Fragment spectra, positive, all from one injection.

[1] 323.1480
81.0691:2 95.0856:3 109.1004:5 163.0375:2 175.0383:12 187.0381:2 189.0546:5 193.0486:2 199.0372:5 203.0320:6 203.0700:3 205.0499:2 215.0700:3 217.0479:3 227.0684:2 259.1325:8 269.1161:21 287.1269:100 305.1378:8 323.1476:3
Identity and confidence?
Likely formula C17H22O6 ([M+H]+, ion C17H23O6+). Retention 2.3 min.

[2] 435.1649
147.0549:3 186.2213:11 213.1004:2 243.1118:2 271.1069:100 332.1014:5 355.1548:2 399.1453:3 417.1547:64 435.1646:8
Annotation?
Level 2: Tryptoquivaline Q | C23H22N4O5 | [M+H]+ | CC1(C)NC2N(C1=O)c1ccccc1C2(O)CC(C(=O)O)n1cnc2ccccc2c1=O. (Organoheterocyclic compounds / Diazanaphthalenes). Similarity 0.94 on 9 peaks. Retention 2.4 min.

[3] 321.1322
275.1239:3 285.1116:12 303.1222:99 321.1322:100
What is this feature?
Likely formula C17H20O6 ([M+H]+, ion C17H21O6+). Retention 2.2 min.
Chance of each structure for C17H20O6 [M+H]+: CC(CO)C1CCC2=Cc3c(cc(CC(=O)O)oc3=O)OC2C1, p=0.21; mycophenolic acid, COc1c(C)c2c(c(O)c1CC=C(C)CCC(=O)O)C(=O)OC2, p=0.20; CC(=CCc1c(O)c2c(c(C)c1CO)COC2=O)CCC(=O)O, p=0.07; not listed, p=0.52

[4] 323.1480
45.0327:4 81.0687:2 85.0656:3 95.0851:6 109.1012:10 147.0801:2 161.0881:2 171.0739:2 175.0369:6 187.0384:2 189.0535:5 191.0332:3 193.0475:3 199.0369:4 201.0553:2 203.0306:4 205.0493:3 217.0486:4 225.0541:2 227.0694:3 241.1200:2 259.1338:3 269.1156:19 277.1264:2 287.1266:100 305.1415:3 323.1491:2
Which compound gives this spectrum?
Likely formula C17H22O6 ([M+H]+, ion C17H23O6+). Retention 2.4 min.

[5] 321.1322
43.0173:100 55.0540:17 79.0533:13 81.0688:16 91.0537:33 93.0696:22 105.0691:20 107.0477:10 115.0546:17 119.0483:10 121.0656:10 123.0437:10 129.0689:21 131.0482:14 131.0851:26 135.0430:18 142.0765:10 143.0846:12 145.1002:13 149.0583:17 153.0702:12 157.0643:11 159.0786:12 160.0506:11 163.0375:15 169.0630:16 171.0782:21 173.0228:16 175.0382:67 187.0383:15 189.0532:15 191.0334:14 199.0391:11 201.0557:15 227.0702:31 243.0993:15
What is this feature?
Fragment formulas: 175.0382 C10H7O3+, 43.0173 C2H3O+. Likely formula C17H20O6 ([M+H]+, ion C17H21O6+). Retention 2.2 min.

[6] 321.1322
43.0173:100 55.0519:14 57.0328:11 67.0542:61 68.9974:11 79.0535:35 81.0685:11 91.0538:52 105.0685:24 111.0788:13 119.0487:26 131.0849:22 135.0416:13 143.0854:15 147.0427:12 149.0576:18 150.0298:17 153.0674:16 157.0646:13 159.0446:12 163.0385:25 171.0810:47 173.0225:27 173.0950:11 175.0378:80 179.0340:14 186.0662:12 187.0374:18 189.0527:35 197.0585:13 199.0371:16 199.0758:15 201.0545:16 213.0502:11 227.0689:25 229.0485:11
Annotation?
Peaks explained: 175.0378 C10H7O3+, 67.0542 C5H7+, 43.0173 C2H3O+. Likely formula C17H20O6 ([M+H]+, ion C17H21O6+). Retention 2.3 min.

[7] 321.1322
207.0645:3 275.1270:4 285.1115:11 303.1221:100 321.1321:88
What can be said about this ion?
Main product ions: 303.1221 C17H19O5+, 285.1115 C17H17O4+, 275.1270 C16H19O4+. Likely formula C17H20O6 ([M+H]+, ion C17H21O6+). Retention 2.3 min.
Chance of each structure for C17H20O6 [M+H]+: CC(CO)C1CCC2=Cc3c(cc(CC(=O)O)oc3=O)OC2C1, p=0.21; mycophenolic acid, COc1c(C)c2c(c(O)c1CC=C(C)CCC(=O)O)C(=O)OC2, p=0.20; CC(=CCc1c(O)c2c(c(C)c1CO)COC2=O)CCC(=O)O, p=0.07; not listed, p=0.52

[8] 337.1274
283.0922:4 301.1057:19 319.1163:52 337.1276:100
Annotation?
Likely formula C17H20O7 ([M+H]+, ion C17H21O7+). Retention 2.2 min.

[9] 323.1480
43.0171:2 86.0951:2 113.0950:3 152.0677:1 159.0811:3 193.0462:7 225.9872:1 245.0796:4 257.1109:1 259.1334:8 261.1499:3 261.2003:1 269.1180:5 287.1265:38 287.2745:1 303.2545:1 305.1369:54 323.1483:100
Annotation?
Likely formula C17H22O6 ([M+H]+, ion C17H23O6+). Retention 2.4 min.

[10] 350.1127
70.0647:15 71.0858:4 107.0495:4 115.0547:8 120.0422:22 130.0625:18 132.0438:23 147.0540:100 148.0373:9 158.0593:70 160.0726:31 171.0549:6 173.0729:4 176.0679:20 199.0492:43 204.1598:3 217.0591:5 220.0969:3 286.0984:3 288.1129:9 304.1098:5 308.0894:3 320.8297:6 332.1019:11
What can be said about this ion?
Likely formula C19H15N3O4 ([M+H]+, ion C19H16N3O4+). Retention 2.4 min.

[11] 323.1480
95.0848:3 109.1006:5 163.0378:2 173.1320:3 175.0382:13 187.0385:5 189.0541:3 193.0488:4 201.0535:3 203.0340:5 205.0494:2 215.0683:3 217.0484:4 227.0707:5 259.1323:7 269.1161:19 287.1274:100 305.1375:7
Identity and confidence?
Likely formula C17H22O6 ([M+H]+, ion C17H23O6+). Retention 2.3 min.

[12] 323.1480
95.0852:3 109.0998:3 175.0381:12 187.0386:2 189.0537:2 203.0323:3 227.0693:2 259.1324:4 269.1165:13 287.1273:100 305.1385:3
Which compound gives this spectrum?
Likely formula C17H22O6 ([M+H]+, ion C17H23O6+). Retention 2.2 min.

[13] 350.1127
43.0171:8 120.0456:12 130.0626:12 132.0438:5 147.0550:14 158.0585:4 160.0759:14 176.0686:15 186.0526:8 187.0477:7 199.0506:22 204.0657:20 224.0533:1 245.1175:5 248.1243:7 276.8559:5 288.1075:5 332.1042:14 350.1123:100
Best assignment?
The ion is C19H16N3O4+. Retention 2.4 min.

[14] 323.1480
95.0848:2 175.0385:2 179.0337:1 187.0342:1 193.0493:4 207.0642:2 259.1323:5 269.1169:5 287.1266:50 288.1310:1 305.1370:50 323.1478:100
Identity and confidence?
Likely formula C17H22O6 ([M+H]+, ion C17H23O6+). Retention 2.3 min.

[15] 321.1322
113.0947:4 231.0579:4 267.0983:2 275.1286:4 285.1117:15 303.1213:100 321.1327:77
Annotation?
Main product ions: 303.1213 C17H19O5+, 285.1117 C17H17O4+, 275.1286 C16H19O4+. Likely formula C17H20O6 ([M+H]+, ion C17H21O6+). Retention 2.3 min.
Chance of each structure for C17H20O6 [M+H]+: CC(CO)C1CCC2=Cc3c(cc(CC(=O)O)oc3=O)OC2C1, p=0.21; mycophenolic acid, COc1c(C)c2c(c(O)c1CC=C(C)CCC(=O)O)C(=O)OC2, p=0.20; CC(=CCc1c(O)c2c(c(C)c1CO)COC2=O)CCC(=O)O, p=0.07; not listed, p=0.52

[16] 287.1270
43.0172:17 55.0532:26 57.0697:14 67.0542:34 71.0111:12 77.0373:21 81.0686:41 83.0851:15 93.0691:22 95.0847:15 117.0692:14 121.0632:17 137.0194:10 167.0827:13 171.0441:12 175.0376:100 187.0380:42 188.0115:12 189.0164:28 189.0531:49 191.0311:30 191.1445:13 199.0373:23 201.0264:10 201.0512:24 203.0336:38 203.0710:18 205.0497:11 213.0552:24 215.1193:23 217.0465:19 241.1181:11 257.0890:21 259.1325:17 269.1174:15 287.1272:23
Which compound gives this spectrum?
The ion is C17H19O4+. Retention 2.1 min.

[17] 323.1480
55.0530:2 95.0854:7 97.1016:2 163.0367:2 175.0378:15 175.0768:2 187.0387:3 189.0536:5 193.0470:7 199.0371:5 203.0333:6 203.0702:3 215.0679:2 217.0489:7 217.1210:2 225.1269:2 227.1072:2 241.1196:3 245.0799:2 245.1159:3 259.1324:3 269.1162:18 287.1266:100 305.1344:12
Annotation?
Peaks explained: 287.1266 C17H19O4+, 269.1162 C17H17O3+, 175.0378 C10H7O3+. Likely formula C17H22O6 ([M+H]+, ion C17H23O6+). Retention 2.4 min.

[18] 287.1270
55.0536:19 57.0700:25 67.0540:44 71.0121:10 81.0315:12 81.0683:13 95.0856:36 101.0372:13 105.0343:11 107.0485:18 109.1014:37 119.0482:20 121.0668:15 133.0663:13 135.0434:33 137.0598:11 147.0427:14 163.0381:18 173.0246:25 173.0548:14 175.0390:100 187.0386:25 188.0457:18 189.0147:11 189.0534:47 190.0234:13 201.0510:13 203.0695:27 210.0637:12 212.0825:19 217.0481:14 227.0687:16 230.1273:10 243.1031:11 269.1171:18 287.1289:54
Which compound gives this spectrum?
Assigned ions: 189.0534 C11H9O3+, 175.0390 C10H7O3+. The ion is C17H19O4+. Retention 2.1 min.

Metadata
Organism or sample type: Penicillium atrosanguineum
Mass spectrometer: 6545 Q-TOF LC/MS
Preparation in this study: Cultures grown 11 days at 25 C, extracted with methanol or diluted in acetonitrile, analysed by LC-MS on an Agilent 6545 Q-TOF.
This injection: genotype: wild type; strain: 34669; extract: methanol 1:1; medium: liquid CYA; time: 11 days
Data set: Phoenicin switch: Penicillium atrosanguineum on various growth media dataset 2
